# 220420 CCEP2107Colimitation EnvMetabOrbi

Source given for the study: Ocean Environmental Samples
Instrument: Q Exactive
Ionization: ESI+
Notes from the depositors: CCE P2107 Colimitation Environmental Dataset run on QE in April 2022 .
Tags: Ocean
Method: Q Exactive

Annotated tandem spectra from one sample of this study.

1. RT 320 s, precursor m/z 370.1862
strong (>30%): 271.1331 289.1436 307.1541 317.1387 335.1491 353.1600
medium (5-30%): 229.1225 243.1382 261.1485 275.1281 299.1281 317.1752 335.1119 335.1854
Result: Ion C18H28NO7+, likely [M+NH4]+ of C18H24O7; structure open.
Annotated peaks: 353.1600 C18H25O7+ (loss of NH3); 335.1491 C18H23O6+ (loss of H2O + NH3); 317.1387 C18H21O5+ (loss of 2 H2O + NH3); 307.1541 C17H23O5+ (loss of CH5NO2); 299.1281 C18H19O4+ (loss of H9NO3); 289.1436 C17H21O4+ (loss of CH7NO3); 275.1281 C16H19O4+ (loss of C2H9NO3); 271.1331 C17H19O3+ (loss of CH9NO4); 261.1485 C16H21O3+; 243.1382 C16H19O2+; 229.1225 C15H17O2+

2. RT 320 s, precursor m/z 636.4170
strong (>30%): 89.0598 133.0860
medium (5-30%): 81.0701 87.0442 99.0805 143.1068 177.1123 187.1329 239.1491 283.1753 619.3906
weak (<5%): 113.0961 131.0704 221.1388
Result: Ion C28H62NO14+, likely [M+NH4]+ of C28H58O14; structure open.
Annotated peaks: 619.3906 C28H59O14+ (loss of NH3); 283.1753 C12H27O7+; 239.1491 C10H23O6+; 187.1329 C10H19O3+; 177.1123 C8H17O4+; 143.1068 C8H15O2+; 133.0860 C6H13O3+; 131.0704 C6H11O3+; 99.0805 C6H11O+; 89.0598 C4H9O2+; 87.0442 C4H7O2+; 81.0701 C6H9+

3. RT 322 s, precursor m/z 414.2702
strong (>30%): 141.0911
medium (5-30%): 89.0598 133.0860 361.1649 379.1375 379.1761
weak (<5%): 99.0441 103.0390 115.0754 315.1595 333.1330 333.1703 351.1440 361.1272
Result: Ion C18H40NO9+, likely [M+NH4]+ of C18H36O9; structure open.
Annotated peaks: 141.0911 C8H13O2+; 133.0860 C6H13O3+; 99.0441 C5H7O2+; 89.0598 C4H9O2+

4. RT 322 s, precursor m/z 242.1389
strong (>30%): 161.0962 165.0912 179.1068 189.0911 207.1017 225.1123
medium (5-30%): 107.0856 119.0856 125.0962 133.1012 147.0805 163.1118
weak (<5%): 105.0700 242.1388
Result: The ion is C12H20NO4+.
Annotated peaks: 242.1388 C12H20NO4+ precursor; 225.1123 C12H17O4+ (loss of NH3); 207.1017 C12H15O3+ (loss of H2O + NH3); 189.0911 C12H13O2+ (loss of 2 H2O + NH3); 179.1068 C11H15O2+ (loss of CH5NO2); 165.0912 C10H13O2+ (loss of C2H7NO2); 163.1118 C11H15O+ (loss of CH5NO3); 161.0962 C11H13O+ (loss of CH7NO3); 147.0805 C10H11O+ (loss of C2H9NO3); 133.1012 C10H13+; 125.0962 C8H13O+; 119.0856 C9H11+; 107.0856 C8H11+; 105.0700 C8H9+

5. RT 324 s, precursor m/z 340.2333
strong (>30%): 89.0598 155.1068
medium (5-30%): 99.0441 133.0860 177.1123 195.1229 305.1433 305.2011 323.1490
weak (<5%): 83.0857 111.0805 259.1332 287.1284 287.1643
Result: Ion C15H34NO7+, likely [M+NH4]+ of C15H30O7; structure open.
Annotated peaks: 195.1229 C8H19O5+; 177.1123 C8H17O4+; 155.1068 C9H15O2+; 133.0860 C6H13O3+; 99.0441 C5H7O2+; 89.0598 C4H9O2+; 83.0857 C6H11+

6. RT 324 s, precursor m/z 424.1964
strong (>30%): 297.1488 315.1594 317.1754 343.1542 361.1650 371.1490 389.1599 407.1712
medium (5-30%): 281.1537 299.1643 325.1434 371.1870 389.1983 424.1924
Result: Ion C21H30NO8+, likely [M+NH4]+ of C21H26O8; structure open.
Annotated peaks: 424.1924 C21H30NO8+ precursor; 407.1712 C21H27O8+ (loss of NH3); 389.1599 C21H25O7+ (loss of H2O + NH3); 371.1490 C21H23O6+ (loss of 2 H2O + NH3); 361.1650 C20H25O6+ (loss of CH5NO2); 343.1542 C20H23O5+ (loss of CH7NO3); 325.1434 C20H21O4+ (loss of CH9NO4); 317.1754 C19H25O4+; 315.1594 C19H23O4+; 299.1643 C19H23O3+; 297.1488 C19H21O3+; 281.1537 C19H21O2+

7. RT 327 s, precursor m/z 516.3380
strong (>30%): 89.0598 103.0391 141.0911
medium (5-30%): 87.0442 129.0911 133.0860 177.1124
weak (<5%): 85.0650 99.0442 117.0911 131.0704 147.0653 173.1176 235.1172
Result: Ion C23H50NO11+, likely [M+NH4]+ of C23H46O11; structure open.
Annotated peaks: 177.1124 C8H17O4+; 141.0911 C8H13O2+; 133.0860 C6H13O3+; 129.0911 C7H13O2+; 103.0391 C4H7O3+; 89.0598 C4H9O2+; 87.0442 C4H7O2+; 85.0650 C5H9O+
Possible structures for C23H46O11 [M+NH4]+ (probability): C=CCOCCOCCOCCOCCOCCOCCOCCOCCOCCOCCO (0.31); none of these (0.69)

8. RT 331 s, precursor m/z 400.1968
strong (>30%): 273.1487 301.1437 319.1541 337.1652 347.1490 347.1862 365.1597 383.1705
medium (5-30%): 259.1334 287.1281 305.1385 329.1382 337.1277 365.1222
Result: Ion C19H30NO8+, likely [M+NH4]+ of C19H26O8; structure open.
Annotated peaks: 383.1705 C19H27O8+ (loss of NH3); 365.1597 C19H25O7+ (loss of H2O + NH3); 347.1490 C19H23O6+ (loss of 2 H2O + NH3); 337.1652 C18H25O6+ (loss of CH5NO2); 337.1277 C17H21O7+ (loss of C2H9NO); 329.1382 C19H21O5+ (loss of H9NO3); 319.1541 C18H23O5+ (loss of CH7NO3); 305.1385 C17H21O5+ (loss of C2H9NO3); 301.1437 C18H21O4+ (loss of CH9NO4); 287.1281 C17H19O4+; 273.1487 C17H21O3+; 259.1334 C16H19O3+

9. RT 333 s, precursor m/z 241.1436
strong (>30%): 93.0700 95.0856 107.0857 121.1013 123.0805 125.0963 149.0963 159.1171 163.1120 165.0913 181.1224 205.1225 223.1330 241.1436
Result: The ion is C13H21O4+.
Annotated peaks: 241.1436 C13H21O4+ precursor; 223.1330 C13H19O3+ (loss of H2O); 205.1225 C13H17O2+ (loss of 2 H2O); 181.1224 C11H17O2+ (loss of C2H4O2); 165.0913 C10H13O2+ (loss of C3H8O2); 163.1120 C11H15O+ (loss of C2H6O3); 159.1171 C12H15+ (loss of CH6O4); 149.0963 C10H13O+ (loss of C3H8O3); 125.0963 C8H13O+; 123.0805 C8H11O+; 121.1013 C9H13+; 107.0857 C8H11+; 95.0856 C7H11+; 93.0700 C7H9+

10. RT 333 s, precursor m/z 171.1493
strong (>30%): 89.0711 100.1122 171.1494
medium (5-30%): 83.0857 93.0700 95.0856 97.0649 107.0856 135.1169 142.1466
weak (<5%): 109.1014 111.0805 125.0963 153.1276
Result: Ion C9H19N2O+, likely [M+H]+ of C9H18N2O; structure open.
Annotated peaks: 171.1494 C9H19N2O+ precursor; 125.0963 C8H13O+ (loss of CH6N2); 111.0805 C7H11O+ (loss of C2H8N2); 109.1014 C8H13+ (loss of CH6N2O); 107.0856 C8H11+ (loss of CH8N2O); 100.1122 C6H14N+ (loss of C3H5NO); 97.0649 C6H9O+ (loss of C3H10N2); 95.0856 C7H11+ (loss of C2H8N2O); 93.0700 C7H9+ (loss of C2H10N2O); 89.0711 C3H9N2O+ (loss of C6H10); 83.0857 C6H11+ (loss of C3H8N2O)

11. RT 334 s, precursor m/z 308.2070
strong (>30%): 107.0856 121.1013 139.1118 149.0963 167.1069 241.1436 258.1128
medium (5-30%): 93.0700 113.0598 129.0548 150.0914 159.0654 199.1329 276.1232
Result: Ion C14H30NO6+, likely [M+NH4]+ of C14H26O6; structure open.
Annotated peaks: 241.1436 C13H21O4+ (loss of CH9NO2); 199.1329 C11H19O3+; 167.1069 C10H15O2+; 159.0654 C7H11O4+; 150.0914 C9H12NO+; 149.0963 C10H13O+; 139.1118 C9H15O+; 129.0548 C6H9O3+; 121.1013 C9H13+; 113.0598 C6H9O2+; 107.0856 C8H11+; 93.0700 C7H9+

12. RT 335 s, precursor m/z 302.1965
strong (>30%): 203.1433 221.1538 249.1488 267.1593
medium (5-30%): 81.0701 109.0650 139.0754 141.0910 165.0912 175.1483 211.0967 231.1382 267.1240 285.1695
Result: Ion C15H28NO5+, likely [M+NH4]+ of C15H24O5; structure open.
Annotated peaks: 285.1695 C15H25O5+ (loss of NH3); 267.1593 C15H23O4+ (loss of H2O + NH3); 249.1488 C15H21O3+ (loss of 2 H2O + NH3); 231.1382 C15H19O2+ (loss of H9NO3); 221.1538 C14H21O2+ (loss of CH7NO3); 203.1433 C14H19O+ (loss of CH9NO4); 175.1483 C13H19+; 165.0912 C10H13O2+; 141.0910 C8H13O2+; 139.0754 C8H11O2+; 109.0650 C7H9O+; 81.0701 C6H9+

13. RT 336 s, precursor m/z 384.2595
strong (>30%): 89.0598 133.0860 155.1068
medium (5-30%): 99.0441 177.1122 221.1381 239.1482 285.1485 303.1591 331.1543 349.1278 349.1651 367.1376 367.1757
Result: Ion C17H38NO8+, likely [M+NH4]+ of C17H34O8; structure open.
Annotated peaks: 239.1482 C10H23O6+; 221.1381 C10H21O5+; 177.1122 C8H17O4+; 155.1068 C9H15O2+; 133.0860 C6H13O3+; 99.0441 C5H7O2+; 89.0598 C4H9O2+

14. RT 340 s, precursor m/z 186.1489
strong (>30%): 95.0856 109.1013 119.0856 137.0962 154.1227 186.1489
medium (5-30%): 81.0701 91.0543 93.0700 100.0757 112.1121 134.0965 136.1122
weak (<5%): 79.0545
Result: The ion is C10H20NO2+.
Annotated peaks: 186.1489 C10H20NO2+ precursor; 154.1227 C9H16NO+ (loss of CH4O); 137.0962 C9H13O+ (loss of CH7NO); 136.1122 C9H14N+ (loss of CH6O2); 134.0965 C9H12N+ (loss of CH8O2); 119.0856 C9H11+ (loss of CH9NO2); 112.1121 C7H14N+ (loss of C3H6O2); 109.1013 C8H13+ (loss of C2H7NO2); 100.0757 C5H10NO+ (loss of C5H10O); 95.0856 C7H11+ (loss of C3H9NO2); 93.0700 C7H9+ (loss of C3H11NO2); 91.0543 C7H7+ (loss of C3H13NO2); 81.0701 C6H9+; 79.0545 C6H7+

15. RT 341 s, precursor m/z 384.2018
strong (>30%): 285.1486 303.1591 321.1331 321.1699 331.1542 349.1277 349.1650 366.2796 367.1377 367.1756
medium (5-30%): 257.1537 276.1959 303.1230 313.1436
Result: The ion is C19H30NO7+.
Annotated peaks: 367.1756 C19H27O7+ (loss of NH3); 349.1650 C19H25O6+ (loss of H2O + NH3); 331.1542 C19H23O5+ (loss of 2 H2O + NH3); 321.1699 C18H25O5+ (loss of CH5NO2); 321.1331 C17H21O6+ (loss of C2H9NO); 313.1436 C19H21O4+ (loss of H9NO3); 303.1591 C18H23O4+ (loss of CH7NO3); 303.1230 C17H19O5+ (loss of C2H11NO2); 285.1486 C18H21O3+ (loss of CH9NO4); 276.1959 C17H26NO2+; 257.1537 C17H21O2+

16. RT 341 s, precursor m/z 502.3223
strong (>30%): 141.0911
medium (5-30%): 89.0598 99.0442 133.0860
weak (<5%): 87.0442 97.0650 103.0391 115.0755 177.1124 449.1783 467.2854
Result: Ion C22H48NO11+, likely [M+NH4]+ of C22H44O11; structure open.
Annotated peaks: 177.1124 C8H17O4+; 141.0911 C8H13O2+; 133.0860 C6H13O3+; 99.0442 C5H7O2+; 89.0598 C4H9O2+

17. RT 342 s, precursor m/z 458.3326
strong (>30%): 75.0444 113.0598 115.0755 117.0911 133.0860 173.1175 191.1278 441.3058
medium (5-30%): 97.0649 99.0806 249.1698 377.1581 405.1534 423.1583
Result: Ion C21H48NO9+, likely [M+NH4]+ of C21H44O9; structure open.
Annotated peaks: 441.3058 C21H45O9+ (loss of NH3); 249.1698 C12H25O5+; 191.1278 C9H19O4+; 173.1175 C9H17O3+; 133.0860 C6H13O3+; 117.0911 C6H13O2+; 115.0755 C6H11O2+; 113.0598 C6H9O2+; 99.0806 C6H11O+; 97.0649 C6H9O+; 75.0444 C3H7O2+

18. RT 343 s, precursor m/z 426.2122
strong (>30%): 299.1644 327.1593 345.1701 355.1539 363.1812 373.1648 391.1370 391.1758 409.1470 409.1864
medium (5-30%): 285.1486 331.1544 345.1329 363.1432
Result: Ion C21H32NO8+, likely [M+NH4]+ of C21H28O8; structure open.
Annotated peaks: 409.1864 C21H29O8+ (loss of NH3); 391.1758 C21H27O7+ (loss of H2O + NH3); 373.1648 C21H25O6+ (loss of 2 H2O + NH3); 363.1812 C20H27O6+ (loss of CH5NO2); 363.1432 C19H23O7+ (loss of C2H9NO); 355.1539 C21H23O5+ (loss of H9NO3); 345.1701 C20H25O5+ (loss of CH7NO3); 345.1329 C19H21O6+ (loss of C2H11NO2); 331.1544 C19H23O5+ (loss of C2H9NO3); 327.1593 C20H23O4+ (loss of CH9NO4); 299.1644 C19H23O3+; 285.1486 C18H21O3+

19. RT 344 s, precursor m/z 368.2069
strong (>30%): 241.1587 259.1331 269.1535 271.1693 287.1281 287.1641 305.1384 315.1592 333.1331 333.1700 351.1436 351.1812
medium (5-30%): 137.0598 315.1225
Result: Ion C19H30NO6+, likely [M+NH4]+ of C19H26O6; structure open.
Annotated peaks: 351.1812 C19H27O6+ (loss of NH3); 333.1700 C19H25O5+ (loss of H2O + NH3); 315.1592 C19H23O4+ (loss of 2 H2O + NH3); 305.1384 C17H21O5+ (loss of C2H9NO); 287.1641 C18H23O3+ (loss of CH7NO3); 287.1281 C17H19O4+ (loss of C2H11NO2); 271.1693 C18H23O2+ (loss of CH7NO4); 269.1535 C18H21O2+ (loss of CH9NO4); 259.1331 C16H19O3+; 241.1587 C17H21O+; 137.0598 C8H9O2+

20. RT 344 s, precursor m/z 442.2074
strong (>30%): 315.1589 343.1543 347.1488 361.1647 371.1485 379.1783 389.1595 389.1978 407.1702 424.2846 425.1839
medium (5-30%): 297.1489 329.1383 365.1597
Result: The ion is C21H32NO9+.
Annotated peaks: 407.1702 C21H27O8+ (loss of H2O + NH3); 389.1595 C21H25O7+ (loss of 2 H2O + NH3); 371.1485 C21H23O6+ (loss of H9NO3); 365.1597 C19H25O7+ (loss of C2H7NO2); 361.1647 C20H25O6+ (loss of CH7NO3); 347.1488 C19H23O6+ (loss of C2H9NO3); 343.1543 C20H23O5+ (loss of CH9NO4); 329.1383 C19H21O5+; 315.1589 C19H23O4+; 297.1489 C19H21O3+

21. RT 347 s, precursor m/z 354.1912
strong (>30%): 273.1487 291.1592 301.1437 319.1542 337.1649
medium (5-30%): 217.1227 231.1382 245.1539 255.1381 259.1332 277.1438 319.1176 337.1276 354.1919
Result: The ion is C18H28NO6+.
Annotated peaks: 354.1919 C18H28NO6+ precursor; 337.1649 C18H25O6+ (loss of NH3); 319.1542 C18H23O5+ (loss of H2O + NH3); 301.1437 C18H21O4+ (loss of 2 H2O + NH3); 291.1592 C17H23O4+ (loss of CH5NO2); 277.1438 C16H21O4+ (loss of C2H7NO2); 273.1487 C17H21O3+ (loss of CH7NO3); 259.1332 C16H19O3+ (loss of C2H9NO3); 255.1381 C17H19O2+ (loss of CH9NO4); 245.1539 C16H21O2+; 231.1382 C15H19O2+; 217.1227 C14H17O2+

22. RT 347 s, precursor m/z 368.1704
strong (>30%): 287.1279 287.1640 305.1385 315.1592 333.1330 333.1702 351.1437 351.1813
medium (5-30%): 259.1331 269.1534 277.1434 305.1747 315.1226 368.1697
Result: Ion C18H26NO7+, likely [M+NH4]+ of C18H22O7; structure open.
Annotated peaks: 368.1697 C18H26NO7+ precursor; 351.1437 C18H23O7+ (loss of NH3); 333.1330 C18H21O6+ (loss of H2O + NH3); 315.1226 C18H19O5+ (loss of 2 H2O + NH3); 305.1385 C17H21O5+ (loss of CH5NO2); 287.1279 C17H19O4+ (loss of CH7NO3); 277.1434 C16H21O4+ (loss of C2H5NO3); 259.1331 C16H19O3+

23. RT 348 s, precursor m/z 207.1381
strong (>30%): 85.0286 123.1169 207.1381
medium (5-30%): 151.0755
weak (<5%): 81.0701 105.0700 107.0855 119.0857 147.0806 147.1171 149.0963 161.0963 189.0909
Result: The ion is C13H19O2+.
Annotated peaks: 207.1381 C13H19O2+ precursor; 151.0755 C9H11O2+ (loss of C4H8); 123.1169 C9H15+ (loss of C4H4O2); 85.0286 C4H5O2+

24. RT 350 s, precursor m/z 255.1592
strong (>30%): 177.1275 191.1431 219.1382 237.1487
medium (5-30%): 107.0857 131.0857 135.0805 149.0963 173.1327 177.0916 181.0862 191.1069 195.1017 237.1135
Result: The ion is C14H23O4+.
Annotated peaks: 237.1487 C14H21O3+ (loss of H2O); 219.1382 C14H19O2+ (loss of 2 H2O); 195.1017 C11H15O3+ (loss of C3H8O); 191.1431 C13H19O+ (loss of CH2O2 + H2O); 191.1069 C12H15O2+ (loss of C2H8O2); 181.0862 C10H13O3+ (loss of C4H10O); 177.1275 C12H17O+ (loss of C2H6O3); 177.0916 C11H13O2+ (loss of C3H10O2); 173.1327 C13H17+ (loss of CH6O4); 149.0963 C10H13O+; 135.0805 C9H11O+; 131.0857 C10H11+; 107.0857 C8H11+

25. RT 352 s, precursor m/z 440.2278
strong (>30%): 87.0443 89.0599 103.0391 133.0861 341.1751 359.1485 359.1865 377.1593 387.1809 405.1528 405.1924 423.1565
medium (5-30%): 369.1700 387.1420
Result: Ion C22H34NO8+, likely [M+NH4]+ of C22H30O8; structure open.
Annotated peaks: 387.1809 C22H27O6+ (loss of 2 H2O + NH3); 377.1593 C20H25O7+ (loss of C2H9NO); 369.1700 C22H25O5+ (loss of H9NO3); 359.1865 C21H27O5+ (loss of CH7NO3); 359.1485 C20H23O6+ (loss of C2H11NO2); 341.1751 C21H25O4+ (loss of CH9NO4); 133.0861 C6H13O3+; 103.0391 C4H7O3+; 89.0599 C4H9O2+; 87.0443 C4H7O2+

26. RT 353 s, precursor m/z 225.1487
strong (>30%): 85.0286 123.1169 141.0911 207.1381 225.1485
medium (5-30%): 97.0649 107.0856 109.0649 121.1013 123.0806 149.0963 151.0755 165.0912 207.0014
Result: The ion is C13H21O3+.
Annotated peaks: 225.1485 C13H21O3+ precursor; 207.1381 C13H19O2+ (loss of H2O); 165.0912 C10H13O2+ (loss of C3H8O); 151.0755 C9H11O2+ (loss of C4H10O); 149.0963 C10H13O+ (loss of C3H8O2); 141.0911 C8H13O2+ (loss of C5H8O); 123.1169 C9H15+; 123.0806 C8H11O+; 121.1013 C9H13+; 109.0649 C7H9O+; 107.0856 C8H11+; 97.0649 C6H9O+; 85.0286 C4H5O2+

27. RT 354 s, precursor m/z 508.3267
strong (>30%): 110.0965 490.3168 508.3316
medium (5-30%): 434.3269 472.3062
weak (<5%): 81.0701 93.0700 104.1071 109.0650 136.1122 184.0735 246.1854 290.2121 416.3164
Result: Not annotated.

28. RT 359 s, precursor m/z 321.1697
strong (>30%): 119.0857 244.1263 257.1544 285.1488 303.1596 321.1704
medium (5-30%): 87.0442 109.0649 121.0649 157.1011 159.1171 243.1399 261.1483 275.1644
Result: The ion is C18H25O5+.
Annotated peaks: 321.1704 C18H25O5+ precursor; 303.1596 C18H23O4+ (loss of H2O); 285.1488 C18H21O3+ (loss of 2 H2O); 275.1644 C17H23O3+ (loss of CH2O2); 261.1483 C16H21O3+ (loss of C2H4O2); 257.1544 C17H21O2+ (loss of CH2O2 + H2O); 159.1171 C12H15+; 157.1011 C12H13+; 121.0649 C8H9O+; 119.0857 C9H11+; 109.0649 C7H9O+; 87.0442 C4H7O2+

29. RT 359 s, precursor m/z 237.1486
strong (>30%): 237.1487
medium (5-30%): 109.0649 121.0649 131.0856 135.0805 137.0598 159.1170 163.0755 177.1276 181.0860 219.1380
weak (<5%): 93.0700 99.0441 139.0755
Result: Ion C14H21O3+, likely [M+H]+ of C14H20O3; structure open.
Annotated peaks: 237.1487 C14H21O3+ precursor; 219.1380 C14H19O2+ (loss of H2O); 181.0860 C10H13O3+ (loss of C4H8); 177.1276 C12H17O+ (loss of C2H4O2); 163.0755 C10H11O2+ (loss of C4H10O); 159.1170 C12H15+ (loss of C2H6O3); 139.0755 C8H11O2+ (loss of C6H10O); 137.0598 C8H9O2+; 135.0805 C9H11O+; 131.0856 C10H11+; 121.0649 C8H9O+; 109.0649 C7H9O+; 99.0441 C5H7O2+; 93.0700 C7H9+

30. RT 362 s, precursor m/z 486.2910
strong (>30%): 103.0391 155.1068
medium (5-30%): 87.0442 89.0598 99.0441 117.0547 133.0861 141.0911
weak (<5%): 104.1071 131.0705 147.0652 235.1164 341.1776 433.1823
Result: Ion C21H44NO11+, likely [M+NH4]+ of C21H40O11; structure open. Class: Carboxylic acids and derivatives.
Annotated peaks: 155.1068 C9H15O2+; 141.0911 C8H13O2+; 133.0861 C6H13O3+; 117.0547 C5H9O3+; 103.0391 C4H7O3+; 99.0441 C5H7O2+; 89.0598 C4H9O2+; 87.0442 C4H7O2+

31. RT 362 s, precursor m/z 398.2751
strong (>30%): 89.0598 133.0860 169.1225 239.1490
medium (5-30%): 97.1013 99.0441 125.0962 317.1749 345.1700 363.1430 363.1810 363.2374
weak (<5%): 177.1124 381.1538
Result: Ion C18H40NO8+, likely [M+NH4]+ of C18H36O8; structure open. Class: Fatty Acyls.
Annotated peaks: 363.2374 C18H35O7+ (loss of H2O + NH3); 239.1490 C10H23O6+; 177.1124 C8H17O4+; 169.1225 C10H17O2+; 133.0860 C6H13O3+; 125.0962 C8H13O+; 99.0441 C5H7O2+; 97.1013 C7H13+; 89.0598 C4H9O2+

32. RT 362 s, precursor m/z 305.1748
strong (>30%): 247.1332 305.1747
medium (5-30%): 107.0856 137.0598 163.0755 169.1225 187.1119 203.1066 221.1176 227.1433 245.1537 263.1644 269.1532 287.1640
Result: The ion is C18H25O4+.
Annotated peaks: 305.1747 C18H25O4+ precursor; 287.1640 C18H23O3+ (loss of H2O); 269.1532 C18H21O2+ (loss of 2 H2O); 263.1644 C16H23O3+ (loss of C2H2O); 247.1332 C15H19O3+ (loss of C3H6O); 245.1537 C16H21O2+ (loss of C2H4O2); 227.1433 C16H19O+ (loss of C2H6O3); 221.1176 C13H17O3+ (loss of C5H8O); 203.1066 C13H15O2+; 187.1119 C13H15O+; 169.1225 C10H17O2+; 163.0755 C10H11O2+; 137.0598 C8H9O2+; 107.0856 C8H11+

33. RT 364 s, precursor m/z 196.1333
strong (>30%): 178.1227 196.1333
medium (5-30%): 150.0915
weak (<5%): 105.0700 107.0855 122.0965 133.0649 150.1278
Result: The ion is C11H18NO2+.
Annotated peaks: 196.1333 C11H18NO2+ precursor; 178.1227 C11H16NO+ (loss of H2O); 150.0915 C9H12NO+ (loss of C2H6O)
